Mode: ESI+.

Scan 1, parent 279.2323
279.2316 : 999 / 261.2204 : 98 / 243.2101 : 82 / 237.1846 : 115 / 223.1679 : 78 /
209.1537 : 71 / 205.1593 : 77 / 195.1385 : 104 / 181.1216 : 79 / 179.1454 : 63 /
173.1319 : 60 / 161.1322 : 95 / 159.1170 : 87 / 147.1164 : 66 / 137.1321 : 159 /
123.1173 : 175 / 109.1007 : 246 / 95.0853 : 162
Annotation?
The ion is C18H31O2+. Estimated probability 1.00. It comes off at 531 s.
Peaks:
279.2316 C18H31O2+ precursor
261.2204 C18H29O+ (H2O lost)
243.2101 C18H27+ (2 H2O lost)
237.1846 C15H25O2+ (C3H6 lost)
223.1679 C14H23O2+ (C4H8 lost)
209.1537 C13H21O2+ (C5H10 lost)
205.1593 C14H21O+ (C4H10O lost)
195.1385 C12H19O2+ (C6H12 lost)
181.1216 C11H17O2+ (C7H14 lost)
161.1322 C12H17+ (C6H14O2 lost)
147.1164 C11H15+ (C7H16O2 lost)
137.1321 C10H17+ (C8H14O2 lost)
123.1173 C9H15+ (C9H16O2 lost)
109.1007 C8H13+ (C10H18O2 lost)
95.0853 C7H11+ (C11H20O2 lost)

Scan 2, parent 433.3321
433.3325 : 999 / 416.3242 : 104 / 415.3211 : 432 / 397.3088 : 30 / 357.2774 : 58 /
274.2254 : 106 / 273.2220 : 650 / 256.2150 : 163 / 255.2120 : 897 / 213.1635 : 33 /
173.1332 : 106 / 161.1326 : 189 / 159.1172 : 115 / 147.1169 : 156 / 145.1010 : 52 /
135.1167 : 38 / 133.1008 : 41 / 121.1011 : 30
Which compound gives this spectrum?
The ion is C27H45O4+. Estimated probability 1.00. It comes off at 465 s.
Peaks:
433.3325 C27H45O4+ precursor
415.3211 C27H43O3+ (H2O lost)
357.2774 C24H37O2+ (C3H8O2 lost)
273.2220 C19H29O+ (C8H16O3 lost)
255.2120 C19H27+ (C8H18O4 lost)
173.1332 C13H17+
161.1326 C12H17+
159.1172 C12H15+
147.1169 C11H15+
145.1010 C11H13+
135.1167 C10H15+
133.1008 C10H13+

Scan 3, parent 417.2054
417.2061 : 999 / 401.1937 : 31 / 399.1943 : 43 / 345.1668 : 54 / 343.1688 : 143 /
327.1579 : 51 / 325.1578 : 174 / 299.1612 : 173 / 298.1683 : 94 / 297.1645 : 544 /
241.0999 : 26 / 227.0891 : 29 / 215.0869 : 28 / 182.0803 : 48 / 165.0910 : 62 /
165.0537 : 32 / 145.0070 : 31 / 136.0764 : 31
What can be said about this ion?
No confident match or formula. It comes off at 524 s.

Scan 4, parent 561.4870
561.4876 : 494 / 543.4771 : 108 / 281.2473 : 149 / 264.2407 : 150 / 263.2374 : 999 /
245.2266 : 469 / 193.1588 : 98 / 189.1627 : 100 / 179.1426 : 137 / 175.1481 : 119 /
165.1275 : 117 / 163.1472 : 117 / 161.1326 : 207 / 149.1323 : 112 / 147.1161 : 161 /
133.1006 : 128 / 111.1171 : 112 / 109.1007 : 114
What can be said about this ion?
The ion is C36H65O4+. Likely class: Fatty Acyls. Estimated probability 1.00. It comes off at 567 s.
Peaks:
561.4876 C36H65O4+ precursor
543.4771 C36H63O3+ (H2O lost)
281.2473 C18H33O2+
263.2374 C18H31O+
245.2266 C18H29+
193.1588 C13H21O+
189.1627 C14H21+
179.1426 C12H19O+
175.1481 C13H19+
165.1275 C11H17O+
163.1472 C12H19+
161.1326 C12H17+
149.1323 C11H17+
147.1161 C11H15+
133.1006 C10H13+
111.1171 C8H15+
109.1007 C8H13+

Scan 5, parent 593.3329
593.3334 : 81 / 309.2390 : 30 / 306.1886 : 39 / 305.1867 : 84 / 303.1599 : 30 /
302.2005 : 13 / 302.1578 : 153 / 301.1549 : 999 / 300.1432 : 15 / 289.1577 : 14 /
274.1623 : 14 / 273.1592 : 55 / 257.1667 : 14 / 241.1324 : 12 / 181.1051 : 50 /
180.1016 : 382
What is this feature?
The ion is C33H45N4O6+. Estimated probability 1.00. It comes off at 450 s.
Peaks:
593.3334 C33H45N4O6+ precursor
305.1867 C17H25N2O3+
301.1549 C17H21N2O3+
273.1592 C16H21N2O2+
180.1016 C10H14NO2+

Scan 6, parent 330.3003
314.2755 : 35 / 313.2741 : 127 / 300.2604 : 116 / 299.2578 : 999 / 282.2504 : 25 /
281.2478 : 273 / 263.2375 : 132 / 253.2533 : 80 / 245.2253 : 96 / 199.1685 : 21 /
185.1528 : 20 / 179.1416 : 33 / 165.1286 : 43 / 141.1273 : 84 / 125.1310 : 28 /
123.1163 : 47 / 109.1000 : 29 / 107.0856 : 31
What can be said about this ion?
Ion C19H40NO3+, likely [M+NH4]+ of C19H36O3; structure open. Estimated probability 0.96. It comes off at 590 s.
Peaks:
313.2741 C19H37O3+ (NH3 lost)
299.2578 C18H35O3+ (CH5N lost)
281.2478 C18H33O2+ (CH7NO lost)
263.2375 C18H31O+ (CH9NO2 lost)
253.2533 C17H33O+ (C2H7NO2 lost)
245.2253 C18H29+ (CH11NO3 lost)
141.1273 C9H17O+ (C10H23NO2 lost)
123.1163 C9H15+
Possible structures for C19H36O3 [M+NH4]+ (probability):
Methyl 10-oxooctadecanoate, CCCCCCCCC(=O)CCCCCCCCC(=O)OC (0.26)
Methyl 12-oxooctadecanoate, CCCCCCC(=O)CCCCCCCCCCC(=O)OC (0.05)
Methyl 9-oxooctadecanoate, CCCCCCCCCC(=O)CCCCCCCC(=O)OC (0.03)
none of these (0.66)

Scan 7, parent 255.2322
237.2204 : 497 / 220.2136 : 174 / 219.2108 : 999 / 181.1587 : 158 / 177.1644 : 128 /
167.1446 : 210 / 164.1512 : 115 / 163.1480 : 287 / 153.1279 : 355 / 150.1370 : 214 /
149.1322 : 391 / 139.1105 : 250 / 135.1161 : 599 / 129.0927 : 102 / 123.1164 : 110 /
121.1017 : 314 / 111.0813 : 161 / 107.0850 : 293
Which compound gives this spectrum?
The ion is C16H31O2+. Estimated probability 1.00. It comes off at 550 s.
Peaks:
237.2204 C16H29O+ (H2O lost)
219.2108 C16H27+ (2 H2O lost)
181.1587 C12H21O+ (C4H10O lost)
177.1644 C13H21+ (C3H10O2 lost)
153.1279 C10H17O+ (C6H14O lost)
135.1161 C10H15+ (C6H16O2 lost)
123.1164 C9H15+ (C7H16O2 lost)
121.1017 C9H13+ (C7H18O2 lost)
111.0813 C7H11O+ (C9H20O lost)
107.0850 C8H11+ (C8H20O2 lost)

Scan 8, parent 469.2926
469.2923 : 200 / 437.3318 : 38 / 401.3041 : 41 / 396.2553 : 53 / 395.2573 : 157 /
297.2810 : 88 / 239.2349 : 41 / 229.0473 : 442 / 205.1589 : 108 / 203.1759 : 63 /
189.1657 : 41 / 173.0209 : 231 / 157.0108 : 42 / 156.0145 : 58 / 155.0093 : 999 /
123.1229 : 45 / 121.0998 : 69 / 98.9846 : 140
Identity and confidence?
Lipid LPG O-16:1 (C22H45O8P, [M+H]+); chains and positions are not fixed. Estimated probability 0.92. It comes off at 443 s.
Peaks:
469.2923 C22H46O8P+ precursor
395.2573 C19H40O6P+ (C3H6O2 lost)
229.0473 C6H14O7P+
205.1589 C14H21O+
173.0209 C3H10O6P+
155.0093 C3H8O5P+
98.9846 H4O4P+

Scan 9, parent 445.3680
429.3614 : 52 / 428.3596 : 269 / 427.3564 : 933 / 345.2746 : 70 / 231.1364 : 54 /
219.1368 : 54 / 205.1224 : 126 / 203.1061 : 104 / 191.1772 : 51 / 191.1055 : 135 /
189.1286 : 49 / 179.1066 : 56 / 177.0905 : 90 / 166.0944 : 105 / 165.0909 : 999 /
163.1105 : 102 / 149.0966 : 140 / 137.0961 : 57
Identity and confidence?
The ion is C29H49O3+. Likely class: Prenol lipids. Estimated probability 1.00. It comes off at 582 s.
Peaks:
427.3564 C29H47O2+ (H2O lost)
231.1364 C15H19O2+
219.1368 C14H19O2+
205.1224 C13H17O2+
203.1061 C13H15O2+
191.1055 C12H15O2+
179.1066 C11H15O2+
177.0905 C11H13O2+
165.0909 C10H13O2+
149.0966 C10H13O+
137.0961 C9H13O+

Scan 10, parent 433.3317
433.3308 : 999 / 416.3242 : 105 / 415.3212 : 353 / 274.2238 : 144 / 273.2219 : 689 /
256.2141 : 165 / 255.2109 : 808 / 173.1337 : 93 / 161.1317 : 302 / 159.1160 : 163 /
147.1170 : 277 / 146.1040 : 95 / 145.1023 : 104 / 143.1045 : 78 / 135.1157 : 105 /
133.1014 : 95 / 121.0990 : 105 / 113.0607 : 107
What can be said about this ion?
Ion C27H45O4+, likely [M+H]+ of C27H44O4; structure open. Estimated probability 0.96. It comes off at 459 s.
Peaks:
433.3308 C27H45O4+ precursor
415.3212 C27H43O3+ (H2O lost)
273.2219 C19H29O+ (C8H16O3 lost)
255.2109 C19H27+ (C8H18O4 lost)
161.1317 C12H17+
159.1160 C12H15+
147.1170 C11H15+
133.1014 C10H13+

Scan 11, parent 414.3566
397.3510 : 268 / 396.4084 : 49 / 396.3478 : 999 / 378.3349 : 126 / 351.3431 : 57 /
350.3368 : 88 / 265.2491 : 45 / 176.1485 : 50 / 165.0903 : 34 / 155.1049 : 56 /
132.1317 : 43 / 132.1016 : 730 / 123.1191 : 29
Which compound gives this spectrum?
The ion is C24H48NO4+. Likely class: Carboxylic acids and derivatives. Estimated probability 1.00. It comes off at 496 s.
Peaks:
396.3478 C24H46NO3+ (H2O lost)
378.3349 C24H44NO2+ (2 H2O lost)
132.1016 C6H14NO2+

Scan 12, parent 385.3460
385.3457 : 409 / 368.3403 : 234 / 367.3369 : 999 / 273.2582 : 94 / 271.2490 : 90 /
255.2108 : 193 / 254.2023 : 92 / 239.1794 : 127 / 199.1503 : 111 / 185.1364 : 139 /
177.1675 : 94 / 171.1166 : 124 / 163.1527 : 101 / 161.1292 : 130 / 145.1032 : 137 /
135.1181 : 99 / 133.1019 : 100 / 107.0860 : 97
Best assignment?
The ion is C27H45O+. Likely class: Steroids and steroid derivatives. Estimated probability 1.00. It comes off at 461 s.
Peaks:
385.3457 C27H45O+ precursor
367.3369 C27H43+ (H2O lost)
273.2582 C20H33+ (C7H12O lost)
255.2108 C19H27+ (C8H18O lost)
171.1166 C13H15+
133.1019 C10H13+
107.0860 C8H11+
Possible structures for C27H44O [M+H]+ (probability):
CC1=CCC(O)CC1=CC=C1CCCC2(C)C1CCC2C(C)CCCC(C)C (0.07)
Vitamin D3, C=C1CCC(O)CC1=CC=C1CCCC2(C)C1CCC2C(C)CCCC(C)C (0.06)
none of these (0.87)

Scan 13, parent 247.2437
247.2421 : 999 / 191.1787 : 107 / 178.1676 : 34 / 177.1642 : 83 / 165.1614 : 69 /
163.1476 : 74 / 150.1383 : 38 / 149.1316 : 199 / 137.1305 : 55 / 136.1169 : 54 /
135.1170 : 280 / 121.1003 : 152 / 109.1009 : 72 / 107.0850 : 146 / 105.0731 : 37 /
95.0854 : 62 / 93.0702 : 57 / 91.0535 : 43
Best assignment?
The ion is C18H31+. Estimated probability 1.00. It comes off at 574 s.
Peaks:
247.2421 C18H31+ precursor
191.1787 C14H23+ (C4H8 lost)
177.1642 C13H21+ (C5H10 lost)
163.1476 C12H19+ (C6H12 lost)
149.1316 C11H17+ (C7H14 lost)
135.1170 C10H15+ (C8H16 lost)
121.1003 C9H13+ (C9H18 lost)
109.1009 C8H13+ (C10H18 lost)
107.0850 C8H11+ (C10H20 lost)
95.0854 C7H11+ (C11H20 lost)
93.0702 C7H9+ (C11H22 lost)
91.0535 C7H7+ (C11H24 lost)

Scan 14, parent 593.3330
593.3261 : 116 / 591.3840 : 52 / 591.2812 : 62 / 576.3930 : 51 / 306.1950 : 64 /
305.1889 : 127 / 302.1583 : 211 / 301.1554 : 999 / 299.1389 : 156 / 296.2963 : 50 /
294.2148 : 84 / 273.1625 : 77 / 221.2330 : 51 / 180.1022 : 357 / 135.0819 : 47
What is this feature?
Ion C33H45N4O6+, likely [M+H]+ of C33H44N4O6; structure open. Estimated probability 0.96. It comes off at 442 s.
Peaks:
593.3261 C33H45N4O6+ precursor
306.1950 C20H24N3+
305.1889 C22H25O+
301.1554 C17H21N2O3+
299.1389 C17H19N2O3+
296.2963 C19H38NO+
273.1625 C21H21+
180.1022 C10H14NO2+
Possible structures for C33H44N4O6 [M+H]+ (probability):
Urobilinogen, CCC1=C(C)C(Cc2[nH]c(Cc3[nH]c(CC4NC(=O)C(C)=C4CC)c(C)c3CCC(=O)O)c(CCC(=O)O)c2C)NC1=O (0.45)
none of these (0.55)

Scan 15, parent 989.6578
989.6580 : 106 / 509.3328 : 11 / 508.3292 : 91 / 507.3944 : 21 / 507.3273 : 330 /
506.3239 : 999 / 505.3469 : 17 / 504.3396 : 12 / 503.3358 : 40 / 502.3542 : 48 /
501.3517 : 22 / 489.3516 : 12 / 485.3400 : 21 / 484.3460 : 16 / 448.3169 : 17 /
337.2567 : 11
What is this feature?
Ion C60H90N2NaO8+, likely [2M+Na]+ of C30H45NO4; structure open. Likely class: Steroids and steroid derivatives. Another ion of the same compound would help confirm this. Estimated probability 0.91. It comes off at 437 s.
Peaks:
989.6580 C60H90N2NaO8+ precursor
502.3542 C30H48NO5+

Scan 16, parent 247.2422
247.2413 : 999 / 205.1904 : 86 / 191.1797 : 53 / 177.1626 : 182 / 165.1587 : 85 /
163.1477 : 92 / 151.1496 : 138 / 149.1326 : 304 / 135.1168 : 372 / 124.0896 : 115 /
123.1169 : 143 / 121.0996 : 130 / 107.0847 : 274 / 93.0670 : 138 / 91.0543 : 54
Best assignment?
The ion is C18H31+. Estimated probability 1.00. It comes off at 484 s.
Peaks:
247.2413 C18H31+ precursor
191.1797 C14H23+ (C4H8 lost)
163.1477 C12H19+ (C6H12 lost)
149.1326 C11H17+ (C7H14 lost)
135.1168 C10H15+ (C8H16 lost)
123.1169 C9H15+ (C9H16 lost)
107.0847 C8H11+ (C10H20 lost)
91.0543 C7H7+ (C11H24 lost)

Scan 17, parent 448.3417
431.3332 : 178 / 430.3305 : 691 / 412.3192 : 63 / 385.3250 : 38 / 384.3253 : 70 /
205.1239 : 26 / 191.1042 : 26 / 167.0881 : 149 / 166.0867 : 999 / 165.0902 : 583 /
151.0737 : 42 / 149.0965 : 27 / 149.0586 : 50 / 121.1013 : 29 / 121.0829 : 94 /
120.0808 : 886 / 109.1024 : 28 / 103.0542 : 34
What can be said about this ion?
The ion is C27H46NO4+. Likely class: Carboxylic acids and derivatives. Estimated probability 1.00. It comes off at 497 s.
Peaks:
430.3305 C27H44NO3+ (H2O lost)
412.3192 C27H42NO2+ (2 H2O lost)
384.3253 C26H42NO+ (CH2O2 + H2O lost)
166.0867 C9H12NO2+
165.0902 C10H13O2+
120.0808 C8H10N+

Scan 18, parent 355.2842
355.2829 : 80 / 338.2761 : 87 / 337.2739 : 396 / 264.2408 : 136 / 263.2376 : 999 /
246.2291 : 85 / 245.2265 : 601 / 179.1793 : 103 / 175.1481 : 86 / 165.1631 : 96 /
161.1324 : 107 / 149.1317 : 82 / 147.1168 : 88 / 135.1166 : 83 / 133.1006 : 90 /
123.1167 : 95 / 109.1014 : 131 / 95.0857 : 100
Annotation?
Ion C21H39O4+, likely [M+H]+ of C21H38O4; structure open. Likely class: Fatty Acyls. Estimated probability 0.97. It comes off at 524 s.
Peaks:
355.2829 C21H39O4+ precursor
337.2739 C21H37O3+ (H2O lost)
263.2376 C18H31O+ (C3H8O3 lost)
245.2265 C18H29+ (C3H10O4 lost)
179.1793 C13H23+ (C8H16O4 lost)
175.1481 C13H19+ (C8H20O4 lost)
165.1631 C12H21+ (C9H18O4 lost)
161.1324 C12H17+ (C9H22O4 lost)
149.1317 C11H17+
147.1168 C11H15+
135.1166 C10H15+
133.1006 C10H13+
123.1167 C9H15+
109.1014 C8H13+
95.0857 C7H11+

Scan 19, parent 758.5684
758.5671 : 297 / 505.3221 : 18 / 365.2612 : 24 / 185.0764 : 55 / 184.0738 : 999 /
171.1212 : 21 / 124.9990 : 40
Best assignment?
PC 34:2, C42H80NO8P, [M+H]+; phosphatidylcholine by its class-specific fragments. Only the total of carbons and double bonds is known. It comes off at 563 s.
Peaks:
758.5671 C42H81NO8P+ precursor
184.0738 C5H15NO4P+

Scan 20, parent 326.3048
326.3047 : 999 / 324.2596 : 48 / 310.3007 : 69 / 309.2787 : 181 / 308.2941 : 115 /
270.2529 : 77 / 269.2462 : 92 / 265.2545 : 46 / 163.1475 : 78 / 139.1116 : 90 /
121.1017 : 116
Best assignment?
Ion C20H40NO2+, likely [M+H]+ of C20H39NO2; structure open. Estimated probability 0.90. It comes off at 525 s.
Peaks:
326.3047 C20H40NO2+ precursor
309.2787 C20H37O2+ (NH3 lost)
308.2941 C20H38NO+ (H2O lost)
269.2462 C17H33O2+ (C3H7N lost)
163.1475 C12H19+ (C8H21NO2 lost)
139.1116 C9H15O+ (C11H25NO lost)
121.1017 C9H13+

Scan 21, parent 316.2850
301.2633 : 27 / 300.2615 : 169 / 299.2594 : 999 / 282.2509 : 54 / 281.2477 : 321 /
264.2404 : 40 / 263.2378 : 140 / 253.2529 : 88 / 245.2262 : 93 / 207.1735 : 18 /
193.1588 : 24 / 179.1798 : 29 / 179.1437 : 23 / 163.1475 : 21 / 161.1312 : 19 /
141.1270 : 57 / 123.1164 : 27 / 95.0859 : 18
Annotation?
The ion is C18H38NO3+. Likely class: Fatty Acyls. Estimated probability 1.00. It comes off at 505 s.
Peaks:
299.2594 C18H35O3+ (NH3 lost)
281.2477 C18H33O2+ (H2O + NH3 lost)
263.2378 C18H31O+ (2 H2O + NH3 lost)
253.2529 C17H33O+ (CH5NO2 lost)
245.2262 C18H29+ (H9NO3 lost)
141.1270 C9H17O+ (C9H21NO2 lost)

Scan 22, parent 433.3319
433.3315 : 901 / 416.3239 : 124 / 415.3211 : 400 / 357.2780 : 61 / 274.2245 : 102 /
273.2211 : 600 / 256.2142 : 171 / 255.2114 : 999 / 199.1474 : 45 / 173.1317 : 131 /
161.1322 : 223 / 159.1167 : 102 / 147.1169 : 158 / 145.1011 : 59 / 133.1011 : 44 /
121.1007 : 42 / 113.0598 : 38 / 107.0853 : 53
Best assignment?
The ion is C27H45O4+. Estimated probability 1.00. It comes off at 466 s.
Peaks:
433.3315 C27H45O4+ precursor
415.3211 C27H43O3+ (H2O lost)
357.2780 C24H37O2+ (C3H8O2 lost)
273.2211 C19H29O+ (C8H16O3 lost)
255.2114 C19H27+ (C8H18O4 lost)
199.1474 C15H19+
173.1317 C13H17+
161.1322 C12H17+
159.1167 C12H15+
147.1169 C11H15+
145.1011 C11H13+
133.1011 C10H13+
121.1007 C9H13+
107.0853 C8H11+

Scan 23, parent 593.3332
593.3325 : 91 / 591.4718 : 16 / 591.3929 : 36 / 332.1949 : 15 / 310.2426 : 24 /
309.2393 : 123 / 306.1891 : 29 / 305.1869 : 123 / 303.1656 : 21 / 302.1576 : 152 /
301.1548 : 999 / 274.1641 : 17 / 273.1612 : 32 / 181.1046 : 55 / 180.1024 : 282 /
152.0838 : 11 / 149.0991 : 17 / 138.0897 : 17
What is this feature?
Ion C33H45N4O6+, likely [M+H]+ of C33H44N4O6; structure open. Likely class: Tetrapyrroles and derivatives. Estimated probability 0.97. It comes off at 452 s.
Peaks:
593.3325 C33H45N4O6+ precursor
309.2393 C14H33N2O5+
305.1869 C17H25N2O3+
301.1548 C17H21N2O3+
180.1024 C10H14NO2+
Possible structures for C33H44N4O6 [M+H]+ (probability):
Urobilinogen, CCC1=C(C)C(Cc2[nH]c(Cc3[nH]c(CC4NC(=O)C(C)=C4CC)c(C)c3CCC(=O)O)c(CCC(=O)O)c2C)NC1=O (0.45)
none of these (0.55)

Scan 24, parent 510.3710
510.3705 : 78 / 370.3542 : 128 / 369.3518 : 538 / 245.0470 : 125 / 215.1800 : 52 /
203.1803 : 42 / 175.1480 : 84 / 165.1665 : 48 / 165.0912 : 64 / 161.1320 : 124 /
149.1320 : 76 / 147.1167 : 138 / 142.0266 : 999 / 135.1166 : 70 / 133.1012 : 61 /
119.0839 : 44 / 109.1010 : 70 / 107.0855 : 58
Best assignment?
Level 3: C29H52NO4P | [M+H]+ | CC(C)CCCC(C)C1CCC2C3CC=C4CC(OP(=O)(O)OCCN)CCC4(C)C3CCC12C or isomer. It comes off at 530 s.
Peaks:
510.3705 C29H53NO4P+ precursor
369.3518 C27H45+ (C2H8NO4P lost)
215.1800 C16H23+
203.1803 C15H23+
175.1480 C13H19+
161.1320 C12H17+
149.1320 C11H17+
147.1167 C11H15+
142.0266 C2H9NO4P+
135.1166 C10H15+
133.1012 C10H13+
109.1010 C8H13+
107.0855 C8H11+

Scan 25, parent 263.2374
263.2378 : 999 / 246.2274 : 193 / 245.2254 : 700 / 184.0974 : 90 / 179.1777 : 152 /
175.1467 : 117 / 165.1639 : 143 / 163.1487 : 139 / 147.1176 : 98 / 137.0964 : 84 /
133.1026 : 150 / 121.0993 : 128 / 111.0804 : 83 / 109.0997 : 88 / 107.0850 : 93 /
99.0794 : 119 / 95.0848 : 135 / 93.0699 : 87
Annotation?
The ion is C18H31O+. Likely class: Fatty Acyls. Estimated probability 1.00. It comes off at 449 s.
Peaks:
263.2378 C18H31O+ precursor
245.2254 C18H29+ (H2O lost)
165.1639 C12H21+ (C6H10O lost)
163.1487 C12H19+ (C6H12O lost)
147.1176 C11H15+ (C7H16O lost)
137.0964 C9H13O+ (C9H18 lost)
111.0804 C7H11O+ (C11H20 lost)
107.0850 C8H11+ (C10H20O lost)
99.0794 C6H11O+ (C12H20 lost)
95.0848 C7H11+ (C11H20O lost)
93.0699 C7H9+ (C11H22O lost)

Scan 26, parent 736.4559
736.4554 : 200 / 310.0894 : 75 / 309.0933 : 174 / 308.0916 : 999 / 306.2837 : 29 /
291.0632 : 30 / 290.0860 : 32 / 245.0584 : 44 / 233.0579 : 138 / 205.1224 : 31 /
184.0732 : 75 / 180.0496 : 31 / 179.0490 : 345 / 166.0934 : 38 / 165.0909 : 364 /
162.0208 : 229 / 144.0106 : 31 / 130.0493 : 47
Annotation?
The ion is C39H66N3O8S+. Estimated probability 0.90. It comes off at 577 s.
Peaks:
736.4554 C39H66N3O8S+ precursor
310.0894 C18H16NO2S+
233.0579 C8H13N2O4S+
165.0909 C10H13O2+
130.0493 C5H8NO3+

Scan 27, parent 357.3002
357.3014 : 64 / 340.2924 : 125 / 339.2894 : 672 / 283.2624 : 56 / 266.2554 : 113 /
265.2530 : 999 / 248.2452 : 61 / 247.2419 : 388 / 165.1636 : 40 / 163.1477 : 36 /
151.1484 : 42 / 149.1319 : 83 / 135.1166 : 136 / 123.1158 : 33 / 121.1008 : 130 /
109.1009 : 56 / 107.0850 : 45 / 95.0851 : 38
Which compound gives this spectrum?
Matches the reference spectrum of MG 18:1: C21H40O4, ion [M+H]+. Double-bond position and branching are not determined. (monoacylglycerol). It comes off at 560 s.
Peaks:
357.3014 C21H41O4+ precursor
339.2894 C21H39O3+ (H2O lost)
283.2624 C18H35O2+ (C3H6O2 lost)
265.2530 C18H33O+ (C3H8O3 lost)
247.2419 C18H31+ (C3H10O4 lost)
165.1636 C12H21+ (C9H20O4 lost)
163.1477 C12H19+ (C9H22O4 lost)
151.1484 C11H19+
149.1319 C11H17+
135.1166 C10H15+
123.1158 C9H15+
121.1008 C9H13+
109.1009 C8H13+
107.0850 C8H11+
95.0851 C7H11+

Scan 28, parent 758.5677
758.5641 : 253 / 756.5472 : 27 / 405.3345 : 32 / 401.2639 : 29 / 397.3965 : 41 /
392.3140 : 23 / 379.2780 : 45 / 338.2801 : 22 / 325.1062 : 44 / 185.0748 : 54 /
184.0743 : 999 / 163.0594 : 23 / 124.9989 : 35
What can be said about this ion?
PC 34:2, C42H80NO8P, [M+H]+; phosphatidylcholine by its class-specific fragments. It comes off at 593 s.
Peaks:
758.5641 C42H81NO8P+ precursor
184.0743 C5H15NO4P+

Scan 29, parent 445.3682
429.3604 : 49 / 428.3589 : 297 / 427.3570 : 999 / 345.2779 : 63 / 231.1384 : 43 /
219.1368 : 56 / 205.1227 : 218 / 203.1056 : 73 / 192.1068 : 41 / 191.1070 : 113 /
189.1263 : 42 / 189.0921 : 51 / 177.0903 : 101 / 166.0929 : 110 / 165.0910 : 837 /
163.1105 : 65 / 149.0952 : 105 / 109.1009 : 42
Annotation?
The ion is C29H49O3+. Likely class: Prenol lipids. Estimated probability 1.00. It comes off at 581 s.
Peaks:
427.3570 C29H47O2+ (H2O lost)
345.2779 C23H37O2+ (C6H12O lost)
231.1384 C15H19O2+
219.1368 C14H19O2+
205.1227 C13H17O2+
203.1056 C13H15O2+
191.1070 C12H15O2+
189.1263 C13H17O+
177.0903 C11H13O2+
165.0910 C10H13O2+
149.0952 C10H13O+
109.1009 C8H13+

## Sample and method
Source: Homo sapiens
Instrument: maXis
Study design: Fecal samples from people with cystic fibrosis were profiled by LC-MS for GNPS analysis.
Material: feces
Clinical group: cystic fibrosis
Project: CF Fecal study
Keywords: cystic fibrosis, fecal
Repository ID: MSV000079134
